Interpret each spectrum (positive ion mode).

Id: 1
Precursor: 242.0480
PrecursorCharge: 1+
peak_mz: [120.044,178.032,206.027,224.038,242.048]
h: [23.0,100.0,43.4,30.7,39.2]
annotation: ["C7H6NO+","C9H8NOS+ loss of CH2O2 + H2O","C10H8NO2S+ loss of 2 H2O","C10H10NO3S+ loss of H2O","C10H12NO4S+ (precursor)"]
-> Likely formula C10H11NO4S ([M+H]+, ion C10H12NO4S+). Retention 2.4 min.
Candidates for C10H11NO4S [M+H]+, with the chance of each: O=C(O)c1ccccc1NC(CS)C(=O)O (in silico) 0.08; Oc1ccccc1C1=NC(O)(C(O)O)CS1 (in silico) 0.04; something else 0.88

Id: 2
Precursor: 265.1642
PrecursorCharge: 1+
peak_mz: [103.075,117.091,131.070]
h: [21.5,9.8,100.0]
annotation: ["C5H11O2+","C6H13O2+","C6H11O3+"]
-> Likely formula C12H24O6 ([M+H]+, ion C12H25O6+). Retention 2.4 min.
Candidates for C12H24O6 [M+H]+, with the chance of each: CC(O)COC(C)COC(C)COC(C)C(=O)O (in silico) 0.15; 2-[2-(2-hydroxypropoxy)propoxy]propyl 2-hydroxypropanoate, CC(O)COC(C)COC(C)COC(=O)C(C)O 0.05; 18-Crown-6, C1COCCOCCOCCOCCOCCO1 0.03; something else 0.77

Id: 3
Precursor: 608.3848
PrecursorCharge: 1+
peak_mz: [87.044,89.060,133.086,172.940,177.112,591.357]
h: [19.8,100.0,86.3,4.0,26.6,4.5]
annotation: ["C4H7O2+","C4H9O2+","C6H13O3+",null,"C8H17O4+",null]
-> Formula C26H54O14, ion [M+NH4]+. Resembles HO-PEG13-OH (OCCOCCOCCOCCOCCOCCOCCOCCOCCOCCOCCOCCOCCO) but not peak for peak; possibly an isomer. Retention 2.4 min.

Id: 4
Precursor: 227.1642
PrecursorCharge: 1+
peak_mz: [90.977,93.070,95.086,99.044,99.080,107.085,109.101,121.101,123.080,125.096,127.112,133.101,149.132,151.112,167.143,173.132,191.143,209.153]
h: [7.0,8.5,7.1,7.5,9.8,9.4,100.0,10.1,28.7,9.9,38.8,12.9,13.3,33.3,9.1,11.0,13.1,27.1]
annotation: [null,"C7H9+","C7H11+","C5H7O2+","C6H11O+","C8H11+","C8H13+","C9H13+","C8H11O+","C8H13O+","C8H15O+","C10H13+ loss of C3H10O3","C11H17+ loss of C2H6O3","C10H15O+ loss of C3H8O2","C11H19O+ loss of C2H4O2","C13H17+ loss of 3 H2O","C13H19O+ loss of 2 H2O","C13H21O2+ loss of H2O"]
-> Likely formula C13H22O3 ([M+H]+, ion C13H23O3+). Retention 2.5 min.
Candidates for C13H22O3 [M+H]+, with the chance of each: 6,6-dimethyl-2,5,10-undecanetrione, CC(=O)CCCC(C)(C)C(=O)CCC(C)=O 0.19; something else 0.81

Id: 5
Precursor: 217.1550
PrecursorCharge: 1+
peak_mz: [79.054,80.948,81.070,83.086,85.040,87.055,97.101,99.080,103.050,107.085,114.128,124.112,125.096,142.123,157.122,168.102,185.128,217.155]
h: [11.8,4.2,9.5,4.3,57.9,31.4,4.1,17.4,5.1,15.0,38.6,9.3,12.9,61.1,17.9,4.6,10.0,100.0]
annotation: ["C6H7+",null,"C6H9+","C6H11+","C3H5N2O+","C3H7N2O+","C7H13+","C6H11O+","C3H7N2O2+","C8H11+","C7H16N+","C8H14N+ loss of C2H7NO3","C8H13O+ loss of C2H8N2O2","C8H16NO+ loss of C2H5NO2","C9H17O2+ loss of CH4N2O","C9H14NO2+ loss of CH7NO","C9H17N2O2+ loss of CH4O","C10H21N2O3+ (precursor)"]
-> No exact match. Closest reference: prima-1, O=C1C2CCN(CC2)C1(CO)CO ([M+NH4]+ 203.1390), shifted by +14.0157 (+CH2). So [M+NH4]+ of C10H17NO3. The scaffold is a hypothesis. Retention 2.5 min.

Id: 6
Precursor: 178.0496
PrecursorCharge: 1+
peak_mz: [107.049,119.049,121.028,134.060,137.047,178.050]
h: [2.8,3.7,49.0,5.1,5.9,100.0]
annotation: ["C7H7O+ loss of C2HNO2","C8H7O+ loss of CHNO2","C7H5O2+ loss of C2H3NO","C8H8NO+ loss of CO2","C7H7NO2+•","C9H8NO3+ (precursor)"]
-> The ion is C9H8NO3+. Retention 2.6 min.
Candidates, with the chance of each: m-Hydroxyhippuric acid, O=C(O)CNC(=O)c1cccc(O)c1 as [M+H-H2O]+ 0.22; Salicyluric acid, O=C(O)CNC(=O)c1ccccc1O as [M+H-H2O]+ 0.08; cyanomethyl 4-hydroxybenzoate, N#CCOC(=O)c1ccc(O)cc1 as [M+H]+ 0.05; 4-Hydroxyhippuric acid, O=C(O)CNC(=O)c1ccc(O)cc1 as [M+H-H2O]+ 0.05; something else 0.60

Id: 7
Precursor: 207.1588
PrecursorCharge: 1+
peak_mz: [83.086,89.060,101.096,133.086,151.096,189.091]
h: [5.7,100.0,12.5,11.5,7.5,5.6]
annotation: ["C6H11+","C4H9O2+ from *CCOCCO","C6H13O+ from *CCOCCCC","C6H13O3+ from *CCOCCOCCO","C6H15O4+ from *OCCOCCOCCO",null]
-> C10H22O4, seen as [M+H]+; assigned to Triethylene glycol monobutyl ether, CCCCOCCOCCOCCO. Likely class: Organooxygen compounds. Retention 2.7 min.
Candidates for C10H22O4 [M+H]+, with the chance of each: Triethylene glycol monobutyl ether, CCCCOCCOCCOCCO 0.98; something else 0.02

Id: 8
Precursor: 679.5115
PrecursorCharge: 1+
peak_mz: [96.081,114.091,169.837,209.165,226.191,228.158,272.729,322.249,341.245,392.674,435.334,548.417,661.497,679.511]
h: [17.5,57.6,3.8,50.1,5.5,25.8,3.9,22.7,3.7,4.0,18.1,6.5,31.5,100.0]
annotation: ["C6H10N+","C6H12NO+",null,"C12H21N2O+","C12H24N3O+",null,null,"C18H32N3O2+",null,null,null,"C30H54N5O4+",null,"C36H67N6O6+ (precursor)"]
-> The ion is C36H67N6O6+. Likely class: Lactams. Retention 2.7 min.

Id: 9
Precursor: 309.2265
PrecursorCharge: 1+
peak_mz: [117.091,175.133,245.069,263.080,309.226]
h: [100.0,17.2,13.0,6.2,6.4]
annotation: ["C6H13O2+","C9H19O3+",null,null,"C15H33O6+ (precursor)"]
-> Likely formula C15H32O6 ([M+H]+, ion C15H33O6+). Likely class: Organooxygen compounds. Retention 2.7 min.
Candidates for C15H32O6 [M+H]+, with the chance of each: PPG (5), CC(O)COC(C)COC(C)COC(C)COC(C)CO 0.20; OCCCOCCCOCCCOCCCOCCCO 0.10; CC(O)COCC(C)OC(C)COCC(C)OC(C)CO 0.08; CC(O)COC(C)COCC(C)OCC(C)OCC(C)O 0.05; CC(O)COCC(C)OCC(C)OCC(C)OCC(C)O (in silico) 0.03; something else 0.54

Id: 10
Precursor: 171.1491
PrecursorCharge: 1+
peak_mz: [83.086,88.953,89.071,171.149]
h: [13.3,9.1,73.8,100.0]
annotation: ["C6H11+ loss of C3H8N2O",null,"C3H9N2O+ loss of C6H10","C9H19N2O+ (precursor)"]
-> Likely formula C9H18N2O ([M+H]+, ion C9H19N2O+). Retention 2.8 min.
Candidates for C9H18N2O [M+H]+, with the chance of each: 2-amino-N-cyclohexylpropanamide, CC(N)C(=O)NC1CCCCC1 0.08; 2-(methylamino)-N-(1-methylcyclopentyl)acetamide, CNCC(=O)NC1(C)CCCC1 0.04; 1-Cyclohexyl-3-ethylurea, CCNC(=O)NC1CCCCC1 0.04; something else 0.84

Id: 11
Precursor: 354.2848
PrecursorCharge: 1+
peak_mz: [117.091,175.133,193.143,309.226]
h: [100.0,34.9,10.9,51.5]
annotation: ["C6H13O2+","C9H19O3+","C9H21O4+","C15H33O6+ loss of C2H7N"]
-> Likely formula C17H36O6 ([M+NH4]+, ion C17H40NO6+). Likely class: Organooxygen compounds. Retention 2.8 min.
Candidates for C17H36O6 [M+NH4]+, with the chance of each: CCOCC(C)OCC(C)OCC(C)OCC(C)OCC(C)O 0.43; CCOC(C)COC(C)COC(C)COC(C)COC(C)CO 0.11; CCOCCCOCCCOCCCOCCCOCCCO (in silico) 0.03; something else 0.43

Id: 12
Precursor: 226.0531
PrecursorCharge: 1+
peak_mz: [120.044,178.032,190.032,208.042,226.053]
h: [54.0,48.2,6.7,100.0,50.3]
annotation: ["C7H6NO+","C9H8NOS+ loss of CH4O2","C10H8NOS+ loss of 2 H2O","C10H10NO2S+ loss of H2O","C10H12NO3S+ (precursor)"]
-> Likely formula C10H11NO3S ([M+H]+, ion C10H12NO3S+). Retention 2.8 min.
Candidates for C10H11NO3S [M+H]+, with the chance of each: OCC1N=C(c2ccccc2O)SC1O (in silico) 0.05; Oc1ccccc1C1=NC(C(O)O)CS1 (in silico) 0.04; OCC1(O)CSC(c2ccccc2O)=N1 (in silico) 0.03; something else 0.88

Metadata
Source: Pseudomonas
Acquired on: Q Exactive
Preparation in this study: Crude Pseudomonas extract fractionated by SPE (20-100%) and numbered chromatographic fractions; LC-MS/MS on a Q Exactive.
This injection: fraction: 18
Dataset: Fractions Pseudomonas
